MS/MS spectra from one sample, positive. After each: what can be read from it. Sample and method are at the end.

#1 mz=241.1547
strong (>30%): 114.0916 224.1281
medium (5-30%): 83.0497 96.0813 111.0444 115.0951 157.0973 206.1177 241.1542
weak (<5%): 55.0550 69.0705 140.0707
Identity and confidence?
Ion formula C12H21N2O3+; adduct and structure open. Estimated probability 1.00. Retention 2.6 min.

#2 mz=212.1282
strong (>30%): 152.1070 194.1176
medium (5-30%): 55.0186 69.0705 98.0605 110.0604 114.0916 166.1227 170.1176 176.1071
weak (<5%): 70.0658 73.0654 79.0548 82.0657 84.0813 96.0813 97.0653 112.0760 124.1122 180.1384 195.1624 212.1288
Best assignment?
Fragments: 194.1176 C11H16NO2+, 176.1071 C11H14NO+, 152.1070 C9H14NO+, 114.0916 C6H12NO+, 110.0604 C6H8NO+, 98.0605 C5H8NO+. Ion formula C11H18NO3+; adduct and structure open. Estimated probability 1.00. Retention 2.6 min.

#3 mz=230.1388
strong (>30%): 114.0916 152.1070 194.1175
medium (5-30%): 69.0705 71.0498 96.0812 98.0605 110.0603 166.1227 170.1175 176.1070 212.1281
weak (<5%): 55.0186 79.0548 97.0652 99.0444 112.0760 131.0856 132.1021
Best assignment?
C11H20NO4+; most likely C11H19NO4 as [M+H]+. No structure assigned. Estimated probability 0.99. Retention 2.6 min.

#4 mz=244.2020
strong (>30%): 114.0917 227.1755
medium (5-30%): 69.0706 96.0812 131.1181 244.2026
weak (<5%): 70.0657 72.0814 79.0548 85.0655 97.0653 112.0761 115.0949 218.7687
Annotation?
Main product ions: 227.1755 C12H23N2O2+, 131.1181 C6H15N2O+, 114.0917 C6H12NO+, 96.0812 C6H10N+. Ion formula C12H26N3O2+; adduct and structure open. Estimated probability 1.00. Retention 2.7 min.

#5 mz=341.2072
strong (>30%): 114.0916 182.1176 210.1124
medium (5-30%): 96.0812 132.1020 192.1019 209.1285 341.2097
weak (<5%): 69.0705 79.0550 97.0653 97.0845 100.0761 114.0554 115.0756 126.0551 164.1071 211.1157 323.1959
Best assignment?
C17H29N2O5+; most likely C17H28N2O5 as [M+H]+. No structure assigned. Estimated probability 0.91. Retention 2.7 min.

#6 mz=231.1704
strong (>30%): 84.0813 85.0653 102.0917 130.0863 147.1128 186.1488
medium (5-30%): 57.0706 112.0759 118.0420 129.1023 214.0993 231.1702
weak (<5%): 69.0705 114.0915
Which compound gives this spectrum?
C11H23N2O3+; most likely C11H22N2O3 as [M+H]+. No structure assigned. Estimated probability 0.98. Retention 2.7 min.

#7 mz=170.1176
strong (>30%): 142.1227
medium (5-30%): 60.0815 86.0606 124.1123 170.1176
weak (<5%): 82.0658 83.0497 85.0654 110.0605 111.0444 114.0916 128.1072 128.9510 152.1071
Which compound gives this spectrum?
Ion formula C9H16NO2+; adduct and structure open. Likely class: Fatty Acyls. Estimated probability 1.00. Retention 2.7 min.

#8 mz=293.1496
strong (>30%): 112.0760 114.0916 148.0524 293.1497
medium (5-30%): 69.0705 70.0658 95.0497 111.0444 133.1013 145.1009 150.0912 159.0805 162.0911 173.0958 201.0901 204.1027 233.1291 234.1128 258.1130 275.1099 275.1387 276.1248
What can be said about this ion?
C15H21N2O4+; most likely C15H20N2O4 as [M+H]+. No structure assigned. Estimated probability 0.82. Retention 2.7 min.

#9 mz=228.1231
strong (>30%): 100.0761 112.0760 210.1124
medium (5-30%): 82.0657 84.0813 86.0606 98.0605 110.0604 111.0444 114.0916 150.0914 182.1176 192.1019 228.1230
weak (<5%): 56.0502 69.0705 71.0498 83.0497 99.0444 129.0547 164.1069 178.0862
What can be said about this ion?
Ion formula C11H18NO4+; adduct and structure open. Estimated probability 1.00. Retention 2.8 min.

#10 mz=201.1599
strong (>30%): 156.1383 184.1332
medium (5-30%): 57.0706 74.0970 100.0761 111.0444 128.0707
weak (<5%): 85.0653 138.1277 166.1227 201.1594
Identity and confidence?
Fragment formulas: 184.1332 C10H18NO2+, 156.1383 C9H18NO+, 128.0707 C6H10NO2+, 100.0761 C5H10NO+, 74.0970 C4H12N+, 57.0706 C4H9+. C10H21N2O2+; most likely C10H20N2O2 as [M+H]+. No structure assigned. Estimated probability 0.99. Retention 2.9 min.
Possible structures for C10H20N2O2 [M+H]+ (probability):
N'-butylhexanediamide, CCCCNC(=O)CCCCC(N)=O 27%
none of these 73%

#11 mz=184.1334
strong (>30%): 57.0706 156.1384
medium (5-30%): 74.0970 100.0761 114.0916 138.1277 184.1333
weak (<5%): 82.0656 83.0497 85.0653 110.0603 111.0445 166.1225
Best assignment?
Ion formula C10H18NO2+; adduct and structure open. Estimated probability 1.00. Retention 2.9 min.

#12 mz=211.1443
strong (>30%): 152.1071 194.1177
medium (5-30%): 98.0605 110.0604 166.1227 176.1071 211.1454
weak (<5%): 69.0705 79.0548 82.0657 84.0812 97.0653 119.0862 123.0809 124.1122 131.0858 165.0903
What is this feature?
Ion formula C11H19N2O2+; adduct and structure open. Estimated probability 1.00. Retention 2.9 min.

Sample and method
Source given for the study: environmental samples
Acquired on: Q Exactive
Method: LC-MS/MS positive mode, Q Exactive
Material: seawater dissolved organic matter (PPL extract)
Setting: shipboard incubation experiment
Dataset: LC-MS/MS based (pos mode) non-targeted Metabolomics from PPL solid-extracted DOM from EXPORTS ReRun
Tags: dom, EXPORTS, Marine Metabolomics
